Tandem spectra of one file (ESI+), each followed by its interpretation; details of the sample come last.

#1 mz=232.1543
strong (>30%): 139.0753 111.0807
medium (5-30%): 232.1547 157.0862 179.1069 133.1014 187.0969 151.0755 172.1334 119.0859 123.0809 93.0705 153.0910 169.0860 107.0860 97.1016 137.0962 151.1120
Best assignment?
Ion formula C11H22NO4+; adduct and structure open. Confidence 1.00. Observed at 134 s.
Annotated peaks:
  93.0705 C7H9+ (C4H13NO4 lost)
  97.1016 C7H13+ (C4H9NO4 lost)
  107.0860 C8H11+ (C3H11NO4 lost)
  111.0807 C7H11O+ (C4H11NO3 lost)
  119.0859 C9H11+ (C2H11NO4 lost)
  123.0809 C8H11O+ (C3H11NO3 lost)
  133.1014 C10H13+ (CH9NO4 lost)
  137.0962 C9H13O+ (C2H9NO3 lost)
  139.0753 C8H11O2+ (C3H11NO2 lost)
  151.0755 C9H11O2+ (C2H11NO2 lost)
  151.1120 C10H15O+ (CH7NO3 lost)
  153.0910 C9H13O2+ (C2H9NO2 lost)
  157.0862 C8H13O3+ (C3H9NO lost)
  169.0860 C9H13O3+ (C2H9NO lost)
  172.1334 C9H18NO2+ (C2H4O2 lost)
  179.1069 C11H15O2+ (2 H2O + NH3 lost)
  187.0969 C9H15O4+ (C2H7N lost)
  232.1547 C11H22NO4+ (precursor)

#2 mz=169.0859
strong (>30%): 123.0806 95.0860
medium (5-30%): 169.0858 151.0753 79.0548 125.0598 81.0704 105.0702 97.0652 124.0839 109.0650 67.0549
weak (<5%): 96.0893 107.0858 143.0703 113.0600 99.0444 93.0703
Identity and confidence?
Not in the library, but it fragments like Terrein (CCCC1CC(=O)C(=O)C1=O) offset by +14.0157 = +CH2. 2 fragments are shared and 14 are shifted. So [M+H]+ of C9H12O3. Likely change: one more CH2 (methylated form or homolog). The formula is firmer than the structure. Observed at 134 s.
Annotated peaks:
  67.0549 C5H7+ (C4H6O3 lost)
  79.0548 C6H7+ (C3H6O3 lost)
  81.0704 C6H9+ (C3H4O3 lost)
  93.0703 C7H9+ (C2H4O3 lost)
  95.0860 C7H11+ (C2H2O3 lost)
  97.0652 C6H9O+ (C3H4O2 lost)
  99.0444 C5H7O2+ (C4H6O lost)
  105.0702 C8H9+ (CH2O2 + H2O lost)
  107.0858 C8H11+ (CH2O3 lost)
  109.0650 C7H9O+ (C2H4O2 lost)
  123.0806 C8H11O+ (CH2O2 lost)
  125.0598 C7H9O2+ (C2H4O lost)
  151.0753 C9H11O2+ (H2O lost)
  169.0858 C9H13O3+ (precursor)

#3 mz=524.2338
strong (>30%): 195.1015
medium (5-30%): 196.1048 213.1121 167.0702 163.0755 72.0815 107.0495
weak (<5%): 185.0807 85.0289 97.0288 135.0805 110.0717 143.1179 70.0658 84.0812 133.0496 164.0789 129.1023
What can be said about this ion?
Ion C22H38NO13+, likely [M+NH4]+ of C22H34O13; structure open. Confidence 0.98. Observed at 135 s.
Annotated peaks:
  107.0495 C7H7O+
  163.0755 C10H11O2+
  167.0702 C9H11O3+
  185.0807 C9H13O4+
  195.1015 C11H15O3+
  213.1121 C11H17O4+

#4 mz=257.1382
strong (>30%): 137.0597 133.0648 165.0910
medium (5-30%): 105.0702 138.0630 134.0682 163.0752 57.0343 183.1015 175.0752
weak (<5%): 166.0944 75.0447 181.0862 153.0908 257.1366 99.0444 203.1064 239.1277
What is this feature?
Ion formula C13H21O5+; adduct and structure open. Confidence 0.99. Observed at 135 s.
Annotated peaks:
  57.0343 C3H5O+
  75.0447 C3H7O2+ (C10H14O3 lost)
  105.0702 C8H9+ (C5H12O5 lost)
  133.0648 C9H9O+ (C4H12O4 lost)
  137.0597 C8H9O2+ (C5H12O3 lost)
  163.0752 C10H11O2+ (C3H10O3 lost)
  165.0910 C10H13O2+ (C3H8O3 lost)
  175.0752 C11H11O2+ (C2H10O3 lost)
  183.1015 C10H15O3+ (C3H6O2 lost)
  257.1366 C13H21O5+ (precursor)

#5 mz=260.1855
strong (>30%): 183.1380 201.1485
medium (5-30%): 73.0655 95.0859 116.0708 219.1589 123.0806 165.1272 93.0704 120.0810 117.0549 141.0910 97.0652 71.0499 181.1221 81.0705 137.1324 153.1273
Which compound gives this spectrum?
Ion formula C13H26NO4+; adduct and structure open. Confidence 0.99. Observed at 136 s.
Annotated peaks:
  71.0499 C4H7O+ (C9H19NO3 lost)
  73.0655 C4H9O+ (C9H17NO3 lost)
  81.0705 C6H9+ (C7H17NO4 lost)
  93.0704 C7H9+ (C6H17NO4 lost)
  95.0859 C7H11+ (C6H15NO4 lost)
  97.0652 C6H9O+ (C7H17NO3 lost)
  117.0549 C5H9O3+ (C8H17NO lost)
  123.0806 C8H11O+ (C5H15NO3 lost)
  137.1324 C10H17+ (C3H9NO4 lost)
  141.0910 C8H13O2+ (C5H13NO2 lost)
  153.1273 C10H17O+ (C3H9NO3 lost)
  165.1272 C11H17O+ (C2H9NO3 lost)
  181.1221 C11H17O2+ (C2H9NO2 lost)
  183.1380 C11H19O2+ (C2H7NO2 lost)
  201.1485 C11H21O3+ (C2H5NO lost)
  219.1589 C11H23O4+ (C2H3N lost)

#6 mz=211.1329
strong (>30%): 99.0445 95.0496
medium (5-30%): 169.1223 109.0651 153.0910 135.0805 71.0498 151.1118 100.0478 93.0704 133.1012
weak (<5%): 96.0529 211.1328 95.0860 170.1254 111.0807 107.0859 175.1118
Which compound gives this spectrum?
Ion formula C12H19O3+; adduct and structure open. Confidence 1.00. Observed at 137 s.
Annotated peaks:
  71.0498 C4H7O+ (C8H12O2 lost)
  93.0704 C7H9+ (C5H10O3 lost)
  95.0496 C6H7O+ (C6H12O2 lost)
  99.0445 C5H7O2+ (C7H12O lost)
  109.0651 C7H9O+ (C5H10O2 lost)
  133.1012 C10H13+ (C2H6O3 lost)
  135.0805 C9H11O+ (C3H8O2 lost)
  151.1118 C10H15O+ (C2H4O2 lost)
  153.0910 C9H13O2+ (C3H6O lost)
  169.1223 C10H17O2+ (C2H2O lost)
  211.1328 C12H19O3+ (precursor)

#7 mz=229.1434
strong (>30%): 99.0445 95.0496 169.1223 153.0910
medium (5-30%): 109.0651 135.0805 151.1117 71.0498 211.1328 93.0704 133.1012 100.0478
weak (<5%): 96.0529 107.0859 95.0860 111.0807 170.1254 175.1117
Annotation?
Ion C12H21O4+, likely [M+H]+ of C12H20O4; structure open. Confidence 0.96. Observed at 138 s.
Annotated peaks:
  71.0498 C4H7O+ (C8H14O3 lost)
  93.0704 C7H9+ (C5H12O4 lost)
  95.0496 C6H7O+ (C6H14O3 lost)
  95.0860 C7H11+ (C5H10O4 lost)
  99.0445 C5H7O2+ (C7H14O2 lost)
  107.0859 C8H11+ (C4H10O4 lost)
  109.0651 C7H9O+ (C5H12O3 lost)
  111.0807 C7H11O+ (C5H10O3 lost)
  133.1012 C10H13+ (C2H8O4 lost)
  135.0805 C9H11O+ (C3H10O3 lost)
  151.1117 C10H15O+ (C2H6O3 lost)
  153.0910 C9H13O2+ (C3H8O2 lost)
  169.1223 C10H17O2+ (C2H4O2 lost)
  211.1328 C12H19O3+ (H2O lost)

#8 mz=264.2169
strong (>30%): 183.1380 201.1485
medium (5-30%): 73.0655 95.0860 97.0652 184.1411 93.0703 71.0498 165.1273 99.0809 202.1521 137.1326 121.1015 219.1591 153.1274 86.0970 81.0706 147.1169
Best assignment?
Ion formula C13H30NO4+; adduct and structure open. Confidence 0.91. Observed at 138 s.
Annotated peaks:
  71.0498 C4H7O+ (C9H23NO3 lost)
  73.0655 C4H9O+ (C9H21NO3 lost)
  81.0706 C6H9+ (C7H21NO4 lost)
  93.0703 C7H9+ (C6H21NO4 lost)
  95.0860 C7H11+ (C6H19NO4 lost)
  97.0652 C6H9O+ (C7H21NO3 lost)
  99.0809 C6H11O+ (C7H19NO3 lost)
  121.1015 C9H13+ (C4H17NO4 lost)
  137.1326 C10H17+ (C3H13NO4 lost)
  147.1169 C11H15+ (C2H15NO4 lost)
  153.1274 C10H17O+ (C3H13NO3 lost)
  165.1273 C11H17O+ (C2H13NO3 lost)
  183.1380 C11H19O2+ (C2H11NO2 lost)
  201.1485 C11H21O3+ (C2H9NO lost)
  219.1591 C11H23O4+ (C2H7N lost)

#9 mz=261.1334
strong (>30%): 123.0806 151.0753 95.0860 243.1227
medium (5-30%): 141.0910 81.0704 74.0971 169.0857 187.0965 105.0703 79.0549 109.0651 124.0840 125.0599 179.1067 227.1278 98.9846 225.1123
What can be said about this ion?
Ion C12H21O6+, likely [M+H]+ of C12H20O6; structure open. Confidence 0.80. Observed at 144 s.
Annotated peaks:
  79.0549 C6H7+ (C6H14O6 lost)
  81.0704 C6H9+ (C6H12O6 lost)
  95.0860 C7H11+ (C5H10O6 lost)
  105.0703 C8H9+ (C4H12O6 lost)
  109.0651 C7H9O+ (C5H12O5 lost)
  123.0806 C8H11O+ (C4H10O5 lost)
  125.0599 C7H9O2+ (C5H12O4 lost)
  141.0910 C8H13O2+ (C4H8O4 lost)
  151.0753 C9H11O2+ (C3H10O4 lost)
  169.0857 C9H13O3+ (C3H8O3 lost)
  179.1067 C11H15O2+ (CH6O4 lost)
  187.0965 C9H15O4+ (C3H6O2 lost)
  225.1123 C12H17O4+ (2 H2O lost)
  243.1227 C12H19O5+ (H2O lost)

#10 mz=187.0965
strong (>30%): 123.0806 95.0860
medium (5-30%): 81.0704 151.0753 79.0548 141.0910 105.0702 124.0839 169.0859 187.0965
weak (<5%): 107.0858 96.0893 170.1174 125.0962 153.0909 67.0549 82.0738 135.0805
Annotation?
Ion formula C9H15O4+; adduct and structure open. Confidence 1.00. Observed at 145 s.
Annotated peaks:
  79.0548 C6H7+ (C3H8O4 lost)
  81.0704 C6H9+ (C3H6O4 lost)
  95.0860 C7H11+ (C2H4O4 lost)
  105.0702 C8H9+ (CH6O4 lost)
  123.0806 C8H11O+ (CH2O2 + H2O lost)
  141.0910 C8H13O2+ (CH2O2 lost)
  151.0753 C9H11O2+ (2 H2O lost)
  169.0859 C9H13O3+ (H2O lost)
  187.0965 C9H15O4+ (precursor)

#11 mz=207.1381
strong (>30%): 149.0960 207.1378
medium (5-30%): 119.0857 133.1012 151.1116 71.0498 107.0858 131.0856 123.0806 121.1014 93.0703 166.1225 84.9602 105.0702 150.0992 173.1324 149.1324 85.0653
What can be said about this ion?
Ion formula C13H19O2+; adduct and structure open. Confidence 1.00. Observed at 148 s.
Annotated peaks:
  71.0498 C4H7O+ (C9H12O lost)
  85.0653 C5H9O+ (C8H10O lost)
  93.0703 C7H9+ (C6H10O2 lost)
  105.0702 C8H9+ (C5H10O2 lost)
  107.0858 C8H11+ (C5H8O2 lost)
  119.0857 C9H11+ (C4H8O2 lost)
  121.1014 C9H13+ (C4H6O2 lost)
  123.0806 C8H11O+ (C5H8O lost)
  131.0856 C10H11+ (C3H8O2 lost)
  133.1012 C10H13+ (C3H6O2 lost)
  149.0960 C10H13O+ (C3H6O lost)
  149.1324 C11H17+ (C2H2O2 lost)
  151.1116 C10H15O+ (C3H4O lost)
  207.1378 C13H19O2+ (precursor)

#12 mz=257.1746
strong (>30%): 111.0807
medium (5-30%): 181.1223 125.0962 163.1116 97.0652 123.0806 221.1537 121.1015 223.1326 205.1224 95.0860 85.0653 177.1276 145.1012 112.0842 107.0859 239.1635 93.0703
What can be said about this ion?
Ion formula C14H25O4+; adduct and structure open. Confidence 0.98. Observed at 150 s.
Annotated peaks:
  85.0653 C5H9O+ (C9H16O3 lost)
  93.0703 C7H9+ (C7H16O4 lost)
  95.0860 C7H11+ (C7H14O4 lost)
  97.0652 C6H9O+ (C8H16O3 lost)
  107.0859 C8H11+ (C6H14O4 lost)
  111.0807 C7H11O+ (C7H14O3 lost)
  121.1015 C9H13+ (C5H12O4 lost)
  123.0806 C8H11O+ (C6H14O3 lost)
  125.0962 C8H13O+ (C6H12O3 lost)
  145.1012 C11H13+ (C3H12O4 lost)
  163.1116 C11H15O+ (C3H10O3 lost)
  177.1276 C12H17O+ (C2H8O3 lost)
  181.1223 C11H17O2+ (C3H8O2 lost)
  205.1224 C13H17O2+ (CH8O2 lost)
  221.1537 C14H21O2+ (2 H2O lost)
  223.1326 C13H19O3+ (CH6O lost)

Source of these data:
Organism or sample type: Homo sapiens
Mass spectrometer: Q Exactive
Study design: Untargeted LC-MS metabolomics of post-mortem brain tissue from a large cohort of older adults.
Material: brain tissue
Study: ROSMAP - U19-600 LCMS Metabolomics Sample Cohort
